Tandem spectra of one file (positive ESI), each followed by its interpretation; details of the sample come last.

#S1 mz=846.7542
93.070 4
95.085 15 C7H11+
97.101 5 C7H13+
107.085 4 C8H11+
109.101 8 C8H13+
121.101 6 C9H13+
123.117 4 C9H15+
135.117 5 C10H15+
149.132 3
237.221 3
263.237 5 C18H31O+
265.253 3
313.273 3
547.472 62 C35H63O4+
549.488 100 C35H65O4+
573.488 66 C37H65O4+
575.503 79 C37H67O4+
601.519 31 C39H69O4+
603.534 6 C39H71O4+
829.726 4
Identity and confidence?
Lipid: TG 50:3 (C53H96O6, [M+NH4]+). Elutes at 12.0 min. CE 35.

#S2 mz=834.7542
89.059 49
89.062 10
95.085 12 C7H11+
109.101 8 C8H13+
121.101 8 C9H13+
133.086 45
135.116 9 C10H15+
177.112 23
221.138 9
227.201 8 C14H27O2+
271.263 9 C17H35O2+
387.299 9
535.472 50 C34H63O4+
537.490 9
547.471 13 C35H63O4+
549.488 57 C35H65O4+
561.487 30 C36H65O4+
563.503 100 C36H67O4+
575.503 22 C37H67O4+
577.518 9 C37H69O4+
635.383 15
817.589 18
What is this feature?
Ion C52H100NO6+, likely [M+NH4]+ of C52H96O6; structure open. Likely class: Glycerolipids. (p = 0.99). Elutes at 12.0 min. CE 35.

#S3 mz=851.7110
95.085 2 C7H11+
109.101 1 C8H13+
123.117 1 C9H15+
206.915 1
232.778 1
453.017 1
457.180 1
547.472 1 C35H63O4+
549.485 2
569.454 1
571.469 2 C35H64NaO4+
573.488 2 C37H65O4+
575.503 1
595.470 2 C37H64NaO4+
597.485 2
851.709 100 precursor
What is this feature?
Ion C53H96NaO6+, likely [M+Na]+ of C53H96O6; structure open. Likely class: Glycerolipids. (p = 0.91). Elutes at 12.0 min. CE 35.

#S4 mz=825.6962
97.101 1 C7H13+
110.868 1
262.218 1
488.047 1
539.910 1
547.472 3 C35H63O4+
569.454 3 C35H62NaO4+
571.467 2 C35H64NaO4+
575.505 2
597.489 1
825.694 100 precursor
Which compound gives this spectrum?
Tentative composition C51H94NaO6+. Elutes at 12.0 min. CE 35.

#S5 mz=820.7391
93.070 5 C7H9+
95.085 17 C7H11+
97.101 6 C7H13+
107.085 4
109.101 13 C8H13+
121.101 12 C9H13+
123.117 5 C9H15+
135.117 12 C10H15+
149.132 5 C11H17+
237.221 4 C16H29O+
311.258 4
313.274 13 C19H37O3+
339.290 7 C21H39O3+
519.441 4 C33H59O4+
521.457 55 C33H61O4+
523.472 49 C33H63O4+
547.472 100 C35H63O4+
549.488 84 C35H65O4+
551.504 5 C35H67O4+
575.503 48 C37H67O4+
577.519 61 C37H69O4+
603.534 6 C39H71O4+
Annotation?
Level 3: TG 48:2 | C51H94O6 | [M+NH4]+. Elutes at 12.1 min. CE 35.

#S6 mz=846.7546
93.070 6 C7H9+
95.085 21 C7H11+
97.101 6 C7H13+
107.085 4 C8H11+
109.101 11 C8H13+
121.101 10 C9H13+
123.117 6 C9H15+
135.117 8 C10H15+
149.132 5 C11H17+
237.221 4 C16H29O+
261.222 4
263.237 7 C18H31O+
313.274 6 C19H37O3+
339.290 7 C21H39O3+
547.472 79 C35H63O4+
549.488 96 C35H65O4+
551.504 15 C35H67O4+
573.488 100 C37H65O4+
575.503 91 C37H67O4+
577.519 12 C37H69O4+
601.519 30 C39H69O4+
603.535 26 C39H71O4+
Identity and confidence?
[M+NH4]+ of TG 50:3, C53H96O6 (rule-based lipid annotation). Elutes at 12.1 min. CE 35.

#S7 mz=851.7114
95.085 1 C7H11+
97.101 1 C7H13+
123.116 1 C9H15+
454.351 1
547.471 1
549.487 1 C35H65O4+
550.648 1
569.450 2
571.471 1
573.485 2
575.502 2
595.469 2 C37H64NaO4+
597.483 2 C37H66NaO4+
851.709 100 precursor
What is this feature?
Ion C53H96NaO6+, likely [M+Na]+ of C53H96O6; structure open. Likely class: Glycerolipids. (p = 0.92). Elutes at 12.1 min. CE 35.

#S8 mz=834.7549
89.059 10
95.085 17 C7H11+
97.101 8 C7H13+
109.101 10 C8H13+
121.101 8 C9H13+
123.117 5 C9H15+
133.086 12
135.117 5 C10H15+
177.112 5
237.221 4
265.252 6 C18H33O+
311.257 5 C19H35O3+
535.472 100 C34H63O4+
537.489 7 C34H65O4+
547.472 44 C35H63O4+
549.488 13 C35H65O4+
561.489 12 C36H65O4+
563.503 91 C36H67O4+
575.503 48 C37H67O4+
591.535 22 C38H71O4+
603.535 9 C39H71O4+
817.589 6
Which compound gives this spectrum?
[M+NH4]+ of TG 49:2, C52H96O6 (rule-based lipid annotation). Sum composition; the individual chains are not resolved. Elutes at 12.1 min. CE 35.

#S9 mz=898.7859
93.070 6 C7H9+
95.085 16 C7H11+
97.101 4 C7H13+
105.070 2
107.085 5 C8H11+
109.101 11 C8H13+
119.085 2
121.101 9 C9H13+
123.116 4 C9H15+
133.101 2
135.116 7 C10H15+
149.132 4
161.132 3
245.226 3
263.237 6 C18H31O+
265.253 4
337.273 3
339.289 5 C21H39O3+
599.503 89 C39H67O4+
601.519 100 C39H69O4+
603.534 17 C39H71O4+
881.757 7 C57H101O6+ loss of NH3
Identity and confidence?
[M+NH4]+ of TG 54:5, C57H100O6 (rule-based lipid annotation). Only the total of carbons and double bonds is known. Elutes at 12.1 min. CE 35.

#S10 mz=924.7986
95.085 18 C7H11+
107.085 8 C8H11+
109.101 12 C8H13+
119.085 5 C9H11+
121.101 11 C9H13+
123.116 5 C9H15+
135.117 11 C10H15+
147.117 5 C11H15+
149.132 7 C11H17+
175.148 6 C13H19+
289.253 8 C20H33O+
339.289 9 C21H39O3+
578.522 17
579.525 11
597.488 6 C39H65O4+
599.503 34 C39H67O4+
601.519 69 C39H69O4+
625.519 100 C41H69O4+
627.534 87 C41H71O4+
629.550 17 C41H73O4+
651.526 6
907.772 21 C59H103O6+ loss of NH3
Identity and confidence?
[M+NH4]+ of TG 56:6, C59H102O6 (rule-based lipid annotation). Elutes at 12.1 min. CE 35.

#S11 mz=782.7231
85.101 3
95.085 12 C7H11+
97.101 3
109.101 9 C8H13+
123.116 4 C9H15+
137.132 2
211.205 3
239.237 4
481.426 2
495.441 18 C31H59O4+
509.457 100 C32H61O4+
523.427 3
523.472 75 C33H63O4+
537.488 77 C34H65O4+
537.536 3
551.503 13 C35H67O4+
565.519 6 C36H69O4+
764.778 3
Annotation?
Level 3: TG 45:0 | C48H92O6 | [M+NH4]+. Elutes at 12.1 min. CE 35.

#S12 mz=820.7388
93.070 4
95.085 12 C7H11+
97.101 6 C7H13+
109.101 8 C8H13+
121.101 11 C9H13+
123.117 4
135.117 8 C10H15+
219.211 5 C16H27+
237.221 4 C16H29O+
311.258 6 C19H35O3+
313.274 14 C19H37O3+
339.289 8 C21H39O3+
519.441 6 C33H59O4+
521.457 40 C33H61O4+
523.472 21 C33H63O4+
547.472 71 C35H63O4+
549.488 100 C35H65O4+
551.505 6 C35H67O4+
563.502 3
575.503 18 C37H67O4+
577.519 73 C37H69O4+
605.551 4 C39H73O4+
Identity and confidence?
triacylglycerol; TG 48:2; C51H94O6; [M+NH4]+. Sum composition; the individual chains are not resolved. Elutes at 12.1 min. CE 35.

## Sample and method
Source: Homo sapiens
Acquired on: Obitrap ID-X Tribrid
Sample: method: reversed-phase C18, positive ESI, lipidomics; time: 834 days post-mortem; material: tibial bone; clinical group: deceased body donor; decomposition stage: Skeletonised
Data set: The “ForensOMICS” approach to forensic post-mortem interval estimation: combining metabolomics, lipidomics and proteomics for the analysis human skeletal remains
